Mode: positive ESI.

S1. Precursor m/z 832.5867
abundant (above 50% of base peak) at m/z 184.074 [C5H15NO4P+].
low abundance (below 10%) at m/z 86.097 [C5H12N+] 218.250 239.095 299.062 355.070.
Result: C48H83NO8P+; most likely C48H82NO8P as [M+H]+. No structure assigned. Class: Glycerophospholipids. Confidence 0.98. RT = 1117 s

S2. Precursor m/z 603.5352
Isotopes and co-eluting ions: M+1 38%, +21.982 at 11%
abundant (above 50% of base peak) at m/z 67.055 [C5H7+] 69.071 [C5H9+] 81.071 [C6H9+] 83.086 [C6H11+] 95.086 [C7H11+] 97.102 [C7H13+] 109.102 [C8H13+] 603.535 [C39H71O4+ precursor].
less abundant (10-50%) at m/z 55.055 [C4H7+] 57.071 [C4H9+] 60.938 71.086 [C5H11+] 79.055 [C6H7+] 85.102 [C6H13+] 93.070 [C7H9+] 107.086 [C8H11+] 111.117 [C8H15+] 121.102 [C9H13+] 123.117 [C9H15+] 135.117 [C10H15+] 149.133 [C11H17+] 247.242 265.253 [C18H33O+] 301.680.
low abundance (below 10%) at m/z 60.935 85.065 [C5H9O+] 127.145 151.148 [C11H19+] 280.788 363.383 399.397 521.132.
Result: C39H71O4+; most likely C39H72O5 as [M+H-H2O]+. No structure assigned. Confidence 0.94. RT = 1119 s

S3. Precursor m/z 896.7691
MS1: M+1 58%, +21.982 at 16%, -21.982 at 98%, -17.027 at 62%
abundant (above 50% of base peak) at m/z 81.070 [C6H9+] 93.071 [C7H9+] 95.086 [C7H11+] 121.102 [C9H13+] 597.488 [C39H65O4+] 599.502 601.517.
less abundant (10-50%) at m/z 67.055 [C5H7+] 69.034 [C4H5O+] 69.071 [C5H9+] 83.086 [C6H11+] 85.102 [C6H13+] 91.055 [C7H7+] 97.004 107.086 [C8H11+] 109.101 [C8H13+] 119.086 [C9H11+] 123.117 [C9H15+] 133.101 [C10H13+] 135.117 [C10H15+] 147.117 [C11H15+] 184.074 256.753 261.223 [C18H29O+] 293.791 293.836 301.682 339.293 [C24H37N+•] 393.733 702.739.
Result: [M+NH4]+ of TG 54:6, C57H98O6 (rule-based lipid annotation). Only the total of carbons and double bonds is known. RT = 1119 s

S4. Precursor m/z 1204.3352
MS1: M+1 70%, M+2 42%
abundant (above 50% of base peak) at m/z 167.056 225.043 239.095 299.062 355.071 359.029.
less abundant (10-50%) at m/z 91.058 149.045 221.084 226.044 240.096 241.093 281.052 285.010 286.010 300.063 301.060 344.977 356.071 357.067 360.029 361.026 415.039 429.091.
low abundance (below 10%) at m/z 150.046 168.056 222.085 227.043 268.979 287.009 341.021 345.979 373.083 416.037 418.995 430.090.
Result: No confident match or formula. RT = 1120 s

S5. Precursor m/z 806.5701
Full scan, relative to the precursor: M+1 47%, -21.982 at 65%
abundant (above 50% of base peak) at m/z 184.074 [C5H15NO4P+].
low abundance (below 10%) at m/z 86.097 [C5H12N+].
Result: Lipid: PC 38:6 (C46H80NO8P, [M+H]+). RT = 1120 s

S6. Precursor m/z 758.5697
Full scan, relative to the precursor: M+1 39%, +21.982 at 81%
abundant (above 50% of base peak) at m/z 184.074 [C5H15NO4P+].
less abundant (10-50%) at m/z 215.142.
low abundance (below 10%) at m/z 86.097 [C5H12N+].
Result: [M+H]+ of PC 34:2, C42H80NO8P (rule-based lipid annotation). RT = 1120 s

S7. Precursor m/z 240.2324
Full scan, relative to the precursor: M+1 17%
abundant (above 50% of base peak) at m/z 240.232 [C15H30NO+ precursor].
low abundance (below 10%) at m/z 57.071 [C4H9+ (C11H21NO lost)] 58.066 [C3H8N+ (C12H22O lost)] 71.086 [C5H11+ (C10H19NO lost)] 83.086 [C6H11+ (C9H19NO lost)] 85.102 [C6H13+ (C9H17NO lost)] 95.086 [C7H11+ (C8H19NO lost)] 109.102 [C8H13+ (C7H17NO lost)] 183.175 [C12H23O+ (C3H7N lost)].
Result: Composition C15H30NO+; not identified further. Confidence 1.00. RT = 1122 s

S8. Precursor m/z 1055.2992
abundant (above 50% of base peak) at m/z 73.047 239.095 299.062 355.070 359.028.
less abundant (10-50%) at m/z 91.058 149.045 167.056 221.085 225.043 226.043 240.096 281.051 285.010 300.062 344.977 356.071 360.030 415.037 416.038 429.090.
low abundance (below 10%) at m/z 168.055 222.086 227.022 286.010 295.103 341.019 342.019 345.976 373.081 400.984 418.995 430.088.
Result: Unknown. RT = 1123 s

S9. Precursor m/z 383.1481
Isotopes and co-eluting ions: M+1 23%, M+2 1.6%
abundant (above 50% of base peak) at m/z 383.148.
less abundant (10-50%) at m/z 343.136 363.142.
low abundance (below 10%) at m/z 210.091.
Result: No confident match or formula. RT = 1123 s

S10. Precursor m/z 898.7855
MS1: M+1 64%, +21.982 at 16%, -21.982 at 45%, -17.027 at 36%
abundant (above 50% of base peak) at m/z 599.502.
less abundant (10-50%) at m/z 67.055 [C5H7+] 69.070 [C5H9+] 71.086 [C5H11+] 79.055 [C6H7+] 81.071 [C6H9+] 83.086 [C6H11+] 93.070 [C7H9+] 95.086 [C7H11+] 97.102 [C7H13+] 107.086 [C8H11+] 109.102 [C8H13+] 111.117 [C8H15+] 121.102 [C9H13+] 123.118 [C9H15+] 135.117 [C10H15+] 149.133 [C11H17+] 184.074 261.222 [C18H29O+] 265.252 464.154 543.596 601.524 [C39H69O4+] 603.536 [C39H71O4+].
low abundance (below 10%) at m/z 109.870 263.923 342.346.
Result: Lipid: TG 54:5 (C57H100O6, [M+NH4]+). RT = 1125 s

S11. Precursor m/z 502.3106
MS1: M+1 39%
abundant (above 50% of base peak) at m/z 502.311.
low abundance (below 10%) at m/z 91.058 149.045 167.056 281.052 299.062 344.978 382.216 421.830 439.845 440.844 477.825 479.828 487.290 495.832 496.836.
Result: Unassigned. RT = 1125 s

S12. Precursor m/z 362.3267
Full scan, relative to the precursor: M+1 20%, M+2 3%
abundant (above 50% of base peak) at m/z 362.327 [C20H44NO4+ precursor].
less abundant (10-50%) at m/z 120.102 [C5H14NO2+].
low abundance (below 10%) at m/z 57.071 [C4H9+] 58.066 [C3H8N+] 60.936 71.086 [C5H11+] 75.045 [C3H7O2+] 85.102 [C6H13+] 88.076 [C4H10NO+] 102.092 [C5H12NO+] 132.102 [C6H14NO2+] 318.300 343.136.
Result: Composition C20H44NO4+; not identified further. Confidence 1.00. RT = 1126 s

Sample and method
Source: Danio rerio
MS platform: Thermo Q Exactive HF-X Orbitrap
This injection: time: 4 weeks; genotype: wild type; material: muscle; method: reversed phase C18, positive/negative switching, lipidomics; chromatography: Reversed phase; ACQUITY UPLC BEH C18 (100 x 2.1mm,1.7um)
Dataset: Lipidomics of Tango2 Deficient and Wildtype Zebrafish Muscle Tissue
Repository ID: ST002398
